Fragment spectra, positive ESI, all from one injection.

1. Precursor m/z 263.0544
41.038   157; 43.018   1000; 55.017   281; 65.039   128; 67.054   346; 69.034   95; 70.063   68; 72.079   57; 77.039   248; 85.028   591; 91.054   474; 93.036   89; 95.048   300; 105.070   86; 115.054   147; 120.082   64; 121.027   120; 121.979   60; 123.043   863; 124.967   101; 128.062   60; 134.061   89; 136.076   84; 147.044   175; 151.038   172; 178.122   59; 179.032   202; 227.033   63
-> Best ion formula, uncertain: C13H11O6+. Estimated probability 0.71. It comes off at 2.5 min.
Peak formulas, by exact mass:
227.033 C13H7O4+ loss of 2 H2O
179.032 C9H7O4+ loss of C4H4O2
151.038 C8H7O3+
147.044 C9H7O2+
123.043 C7H7O2+
121.027 C7H5O2+
115.054 C9H7+
95.048 C6H7O+
91.054 C7H7+
85.028 C4H5O2+
77.039 C6H5+
69.034 C4H5O+
67.054 C5H7+
65.039 C5H5+
55.017 C3H3O+
43.018 C2H3O+
41.038 C3H5+

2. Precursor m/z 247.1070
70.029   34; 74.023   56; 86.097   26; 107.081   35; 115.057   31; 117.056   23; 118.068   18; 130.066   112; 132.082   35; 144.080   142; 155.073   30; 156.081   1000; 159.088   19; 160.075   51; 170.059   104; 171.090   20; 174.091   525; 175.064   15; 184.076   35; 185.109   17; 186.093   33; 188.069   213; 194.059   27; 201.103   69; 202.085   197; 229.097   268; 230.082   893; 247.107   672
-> Likely formula C13H14N2O3 ([M+H]+, ion C13H15N2O3+). Estimated probability 0.92. It comes off at 2.5 min.
Peak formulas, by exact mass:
247.107 C13H15N2O3+ (precursor)
230.082 C13H12NO3+ loss of NH3
229.097 C13H13N2O2+ loss of H2O
202.085 C12H12NO2+ loss of CH3NO
188.069 C11H10NO2+ loss of C2H5NO
174.091 C11H12NO+ loss of C2H3NO2
170.059 C11H8NO+ loss of C2H7NO2
160.075 C10H10NO+ loss of C3H5NO2
156.081 C11H10N+ loss of C2H5NO3
144.080 C10H10N+
74.023 C2H4NO2+
Candidates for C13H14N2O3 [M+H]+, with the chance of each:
O=C(O)C1Cc2c([nH]c3ccccc23)C(CO)N1 43%
2-amino-5-(1H-indol-3-yl)-4-oxopentanoic acid, NC(CC(=O)Cc1c[nH]c2ccccc12)C(=O)O 4%
none of these 53%

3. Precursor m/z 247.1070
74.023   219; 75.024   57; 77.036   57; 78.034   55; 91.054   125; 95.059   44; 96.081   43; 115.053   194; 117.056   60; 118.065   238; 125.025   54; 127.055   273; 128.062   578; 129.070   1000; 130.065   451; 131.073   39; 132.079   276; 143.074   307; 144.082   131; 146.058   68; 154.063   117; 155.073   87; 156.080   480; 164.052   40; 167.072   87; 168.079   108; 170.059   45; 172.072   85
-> Likely formula C13H14N2O3 ([M+H]+, ion C13H15N2O3+). Estimated probability 0.97. It comes off at 2.5 min.
Peak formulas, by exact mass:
170.059 C11H8NO+ loss of C2H7NO2
168.079 C9H12O3+•
156.080 C11H10N+ loss of C2H5NO3
154.063 C8H10O3+•
132.079 C9H10N+
130.065 C9H8N+
129.070 C10H9+
128.062 C10H8+•
127.055 C10H7+
118.065 C8H8N+
115.053 C9H7+
96.081 C6H10N+
95.059 C5H7N2+
91.054 C7H7+
78.034 C5H4N+
74.023 C2H4NO2+
Candidates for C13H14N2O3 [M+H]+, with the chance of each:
O=C(O)C1Cc2c([nH]c3ccccc23)C(CO)N1 44%
3-(3-acetylindol-3-yl)-2-aminopropanoic acid, CC(=O)C1(CC(N)C(=O)O)C=Nc2ccccc21 10%
3-[amino(1H-indol-3-yl)methyl]oxetane-3-carboxylic acid, NC(c1c[nH]c2ccccc12)C1(C(=O)O)COC1 3%
2-amino-2-[3-(1H-indol-3-yl)oxetan-3-yl]acetic acid, NC(C(=O)O)C1(c2c[nH]c3ccccc23)COC1 3%
3-amino-5-(hydroxymethyl)-4-(1H-indol-3-yl)oxolan-2-one, NC1C(=O)OC(CO)C1c1c[nH]c2ccccc12 3%
none of these 37%

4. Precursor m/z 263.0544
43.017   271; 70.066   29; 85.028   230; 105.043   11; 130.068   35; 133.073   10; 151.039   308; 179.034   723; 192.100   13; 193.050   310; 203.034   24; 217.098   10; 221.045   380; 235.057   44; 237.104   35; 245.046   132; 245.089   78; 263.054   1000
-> Composition C13H11O6+; not identified further. Estimated probability 0.95. It comes off at 2.5 min.
Peak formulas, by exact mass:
263.054 C13H11O6+ (precursor)
221.045 C11H9O5+ loss of C2H2O
193.050 C10H9O4+ loss of C3H2O2
179.034 C9H7O4+ loss of C4H4O2
151.039 C8H7O3+
85.028 C4H5O2+
43.017 C2H3O+

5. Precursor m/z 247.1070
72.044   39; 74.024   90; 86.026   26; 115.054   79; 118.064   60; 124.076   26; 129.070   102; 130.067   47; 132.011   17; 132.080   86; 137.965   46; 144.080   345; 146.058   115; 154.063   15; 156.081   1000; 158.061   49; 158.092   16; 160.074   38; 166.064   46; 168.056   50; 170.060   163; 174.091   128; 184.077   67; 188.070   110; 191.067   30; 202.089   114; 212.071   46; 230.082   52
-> Likely formula C13H14N2O3 ([M+H]+, ion C13H15N2O3+). Estimated probability 0.95. It comes off at 2.5 min.
Peak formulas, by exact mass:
230.082 C13H12NO3+ loss of NH3
212.071 C13H10NO2+ loss of H2O + NH3
188.070 C11H10NO2+ loss of C2H5NO
174.091 C11H12NO+ loss of C2H3NO2
170.060 C11H8NO+ loss of C2H7NO2
166.064 C12H8N+ loss of CH7NO3
156.081 C11H10N+ loss of C2H5NO3
144.080 C10H10N+
132.080 C9H10N+
129.070 C10H9+
118.064 C8H8N+
115.054 C9H7+
74.024 C2H4NO2+
Candidates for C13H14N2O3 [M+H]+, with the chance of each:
O=C(O)C1Cc2c([nH]c3ccccc23)C(CO)N1 38%
3-(2-acetyl-1H-indol-3-yl)-2-aminopropanoic acid, CC(=O)c1[nH]c2ccccc2c1CC(N)C(=O)O 4%
3-(3-acetylindol-3-yl)-2-aminopropanoic acid, CC(=O)C1(CC(N)C(=O)O)C=Nc2ccccc21 3%
none of these 55%

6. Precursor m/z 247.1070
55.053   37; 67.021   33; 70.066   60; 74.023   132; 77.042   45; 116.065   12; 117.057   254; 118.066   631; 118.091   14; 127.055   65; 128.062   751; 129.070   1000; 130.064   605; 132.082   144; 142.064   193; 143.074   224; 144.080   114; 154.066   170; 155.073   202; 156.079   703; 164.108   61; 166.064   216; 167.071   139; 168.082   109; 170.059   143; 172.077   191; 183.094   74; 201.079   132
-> Likely formula C13H14N2O3 ([M+H]+, ion C13H15N2O3+). Estimated probability 0.96. It comes off at 2.5 min.
Peak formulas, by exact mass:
201.079 C12H11NO2+•
170.059 C11H8NO+ loss of C2H7NO2
167.071 C12H9N+•
166.064 C12H8N+ loss of CH7NO3
155.073 C11H9N+•
154.066 C11H8N+ loss of C2H7NO3
144.080 C10H10N+
142.064 C10H8N+
130.064 C9H8N+
129.070 C10H9+
128.062 C10H8+•
118.066 C8H8N+
117.057 C8H7N+•
74.023 C2H4NO2+
Candidates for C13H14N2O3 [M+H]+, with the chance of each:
O=C(O)C1Cc2c([nH]c3ccccc23)C(CO)N1 44%
3-(3-acetylindol-3-yl)-2-aminopropanoic acid, CC(=O)C1(CC(N)C(=O)O)C=Nc2ccccc21 10%
3-[amino(1H-indol-3-yl)methyl]oxetane-3-carboxylic acid, NC(c1c[nH]c2ccccc12)C1(C(=O)O)COC1 3%
2-amino-2-[3-(1H-indol-3-yl)oxetan-3-yl]acetic acid, NC(C(=O)O)C1(c2c[nH]c3ccccc23)COC1 3%
3-amino-5-(hydroxymethyl)-4-(1H-indol-3-yl)oxolan-2-one, NC1C(=O)OC(CO)C1c1c[nH]c2ccccc12 3%
none of these 37%

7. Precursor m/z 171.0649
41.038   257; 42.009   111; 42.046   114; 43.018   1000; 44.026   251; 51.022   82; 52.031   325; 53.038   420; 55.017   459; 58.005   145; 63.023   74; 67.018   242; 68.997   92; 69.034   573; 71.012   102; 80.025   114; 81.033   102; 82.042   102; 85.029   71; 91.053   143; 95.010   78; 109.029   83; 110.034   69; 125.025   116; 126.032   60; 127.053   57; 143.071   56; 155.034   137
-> Likely formula C8H10O4 ([M+H]+, ion C8H11O4+). Estimated probability 0.97. It comes off at 2.5 min.
Peak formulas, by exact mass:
155.034 C7H7O4+ loss of CH4
109.029 C6H5O2+ loss of C2H6O2
91.053 C7H7+ loss of CH4O4
85.029 C4H5O2+ loss of C4H6O2
81.033 C5H5O+ loss of C3H6O3
80.025 C5H4O+•
71.012 C3H3O2+
69.034 C4H5O+
68.997 C3HO2+
67.018 C4H3O+
63.023 C5H3+
55.017 C3H3O+
53.038 C4H5+
51.022 C4H3+
43.018 C2H3O+
41.038 C3H5+
Candidates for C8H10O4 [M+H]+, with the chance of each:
2,3-dimethoxy-6-methylpyran-4-one, COc1oc(C)cc(=O)c1OC 23%
COc1c(CO)oc(C)cc1=O (in silico) 4%
none of these 73%

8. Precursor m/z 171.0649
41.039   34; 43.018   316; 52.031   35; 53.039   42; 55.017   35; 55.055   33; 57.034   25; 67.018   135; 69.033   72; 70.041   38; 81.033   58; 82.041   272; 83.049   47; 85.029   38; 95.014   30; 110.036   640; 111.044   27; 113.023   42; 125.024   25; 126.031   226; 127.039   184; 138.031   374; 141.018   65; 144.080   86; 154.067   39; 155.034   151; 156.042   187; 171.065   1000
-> Likely formula C8H10O4 ([M+H]+, ion C8H11O4+). Estimated probability 0.99. It comes off at 2.5 min.
Peak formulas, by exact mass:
171.065 C8H11O4+ (precursor)
156.042 C7H8O4+•
155.034 C7H7O4+ loss of CH4
141.018 C6H5O4+ loss of C2H6
138.031 C7H6O3+•
127.039 C6H7O3+ loss of C2H4O
126.031 C6H6O3+•
113.023 C5H5O3+ loss of C3H6O
111.044 C6H7O2+ loss of C2H4O2
110.036 C6H6O2+•
85.029 C4H5O2+ loss of C4H6O2
83.049 C5H7O+ loss of C3H4O3
81.033 C5H5O+ loss of C3H6O3
69.033 C4H5O+
67.018 C4H3O+
55.055 C4H7+
55.017 C3H3O+
53.039 C4H5+
43.018 C2H3O+
41.039 C3H5+
Candidates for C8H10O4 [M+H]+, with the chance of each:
2,3-dimethoxy-6-methylpyran-4-one, COc1oc(C)cc(=O)c1OC 23%
3,5-dimethoxy-2-methylpyran-4-one, COc1coc(C)c(OC)c1=O 12%
COc1c(C)oc(C)c(O)c1=O (in silico) 3%
none of these 62%

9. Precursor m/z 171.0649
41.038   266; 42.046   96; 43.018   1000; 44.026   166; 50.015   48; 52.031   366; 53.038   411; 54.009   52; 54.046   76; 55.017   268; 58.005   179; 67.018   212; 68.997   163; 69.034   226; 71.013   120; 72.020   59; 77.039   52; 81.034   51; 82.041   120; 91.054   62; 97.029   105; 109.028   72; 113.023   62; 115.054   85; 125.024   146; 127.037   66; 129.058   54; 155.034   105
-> Likely formula C8H10O4 ([M+H]+, ion C8H11O4+). Estimated probability 0.98. It comes off at 2.5 min.
Peak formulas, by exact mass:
155.034 C7H7O4+ loss of CH4
113.023 C5H5O3+ loss of C3H6O
109.028 C6H5O2+ loss of C2H6O2
97.029 C5H5O2+ loss of C3H6O2
91.054 C7H7+ loss of CH4O4
81.034 C5H5O+ loss of C3H6O3
77.039 C6H5+ loss of C2H6O4
71.013 C3H3O2+
69.034 C4H5O+
68.997 C3HO2+
67.018 C4H3O+
55.017 C3H3O+
53.038 C4H5+
43.018 C2H3O+
41.038 C3H5+
Candidates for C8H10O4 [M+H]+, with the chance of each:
2,3-dimethoxy-6-methylpyran-4-one, COc1oc(C)cc(=O)c1OC 23%
COc1c(CO)oc(C)cc1=O (in silico) 4%
none of these 73%

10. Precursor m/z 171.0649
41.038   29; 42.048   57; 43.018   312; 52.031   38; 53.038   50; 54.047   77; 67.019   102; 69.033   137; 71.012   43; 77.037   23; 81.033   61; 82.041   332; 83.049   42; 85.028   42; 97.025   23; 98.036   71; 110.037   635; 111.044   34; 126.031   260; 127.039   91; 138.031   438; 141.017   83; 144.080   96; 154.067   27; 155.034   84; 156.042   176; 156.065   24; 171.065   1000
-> Likely formula C8H10O4 ([M+H]+, ion C8H11O4+). Estimated probability 0.98. It comes off at 2.6 min.
Peak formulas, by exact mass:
171.065 C8H11O4+ (precursor)
156.042 C7H8O4+•
155.034 C7H7O4+ loss of CH4
141.017 C6H5O4+ loss of C2H6
138.031 C7H6O3+•
127.039 C6H7O3+ loss of C2H4O
126.031 C6H6O3+•
111.044 C6H7O2+ loss of C2H4O2
110.037 C6H6O2+•
85.028 C4H5O2+ loss of C4H6O2
83.049 C5H7O+ loss of C3H4O3
81.033 C5H5O+ loss of C3H6O3
71.012 C3H3O2+
69.033 C4H5O+
67.019 C4H3O+
53.038 C4H5+
43.018 C2H3O+
41.038 C3H5+
Candidates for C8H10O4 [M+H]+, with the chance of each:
2,3-dimethoxy-6-methylpyran-4-one, COc1oc(C)cc(=O)c1OC 23%
3,5-dimethoxy-2-methylpyran-4-one, COc1coc(C)c(OC)c1=O 12%
COc1c(C)oc(C)c(O)c1=O (in silico) 3%
none of these 62%

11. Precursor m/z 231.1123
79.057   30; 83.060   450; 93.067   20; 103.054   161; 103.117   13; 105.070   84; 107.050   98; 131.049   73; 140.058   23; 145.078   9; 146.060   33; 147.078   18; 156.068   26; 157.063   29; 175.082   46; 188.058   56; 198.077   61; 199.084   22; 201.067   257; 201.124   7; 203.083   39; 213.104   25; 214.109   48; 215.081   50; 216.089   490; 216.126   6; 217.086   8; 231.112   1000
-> Likely formula C13H14N2O2 ([M+H]+, ion C13H15N2O2+). Estimated probability 0.94. It comes off at 2.6 min.
Peak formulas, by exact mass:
231.112 C13H15N2O2+ (precursor)
216.089 C12H12N2O2+•
215.081 C12H11N2O2+ loss of CH4
198.077 C12H10N2O+•
188.058 C10H8N2O2+•
146.060 C9H8NO+ loss of C4H7NO
131.049 C9H7O+
107.050 C7H7O+
105.070 C8H9+
103.054 C8H7+
83.060 C4H7N2+

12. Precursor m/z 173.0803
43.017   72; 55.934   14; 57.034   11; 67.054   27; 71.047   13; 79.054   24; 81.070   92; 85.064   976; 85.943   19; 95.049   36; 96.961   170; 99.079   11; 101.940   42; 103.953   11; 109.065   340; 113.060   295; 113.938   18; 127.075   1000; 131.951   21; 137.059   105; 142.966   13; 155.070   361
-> Likely formula C8H12O4 ([M+H]+, ion C8H13O4+). Estimated probability 0.97. It comes off at 2.6 min.
Peak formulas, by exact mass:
155.070 C8H11O3+ loss of H2O
137.059 C8H9O2+ loss of 2 H2O
127.075 C7H11O2+ loss of CH2O2
113.060 C6H9O2+ loss of C2H4O2
109.065 C7H9O+ loss of CH2O2 + H2O
85.064 C5H9O+ loss of C3H4O3
81.070 C6H9+ loss of C2H4O4
43.017 C2H3O+

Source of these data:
Sample origin: Penicillium atrosanguineum
Mass spectrometer: 6545 Q-TOF LC/MS
Preparation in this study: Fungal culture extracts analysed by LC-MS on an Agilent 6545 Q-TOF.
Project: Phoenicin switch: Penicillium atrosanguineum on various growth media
